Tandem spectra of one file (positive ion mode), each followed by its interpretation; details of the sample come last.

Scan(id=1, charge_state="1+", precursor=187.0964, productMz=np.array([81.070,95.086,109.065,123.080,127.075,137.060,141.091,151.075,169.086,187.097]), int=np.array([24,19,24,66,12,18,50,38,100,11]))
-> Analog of Psilostachyin B (C=C1C(=O)OC2C1CCC(C)=C1CCC(=O)OC12C); mass difference -76.0313, -C6H4. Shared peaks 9, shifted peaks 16. Likely C9H14O4, observed as [M+H]+. Treat the relationship as a lead only. Observed at 13.3 min.
Annotated peaks: 81.070: C6H9+; 95.086: C7H11+ (C2H4O4 lost); 109.065: C7H9O+ (C2H6O3 lost); 123.080: C8H11O+ (CH2O2 + H2O lost); 127.075: C7H11O2+ (C2H4O2 lost); 141.091: C8H13O2+ (CH2O2 lost); 151.075: C9H11O2+ (2 H2O lost); 169.086: C9H13O3+ (H2O lost); 187.097: C9H15O4+ (precursor)

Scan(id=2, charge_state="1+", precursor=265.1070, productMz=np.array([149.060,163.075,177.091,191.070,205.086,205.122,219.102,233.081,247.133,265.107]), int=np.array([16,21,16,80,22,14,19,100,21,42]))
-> Composition C14H17O5+; not identified further. Confidence 1.00. Observed at 13.6 min.
Annotated peaks: 149.060: C9H9O2+; 163.075: C10H11O2+; 177.091: C11H13O2+ (C3H4O3 lost); 191.070: C11H11O3+ (C3H6O2 lost); 205.086: C12H13O3+ (C2H4O2 lost); 219.102: C13H15O3+ (CH2O2 lost); 233.081: C13H13O4+ (CH4O lost); 265.107: C14H17O5+ (precursor)

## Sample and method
Source given for the study: environmental samples
Method: laboratory 24
Extract: PPL solid-phase extraction
Material: algae extract 5% in marine DOM
Dataset: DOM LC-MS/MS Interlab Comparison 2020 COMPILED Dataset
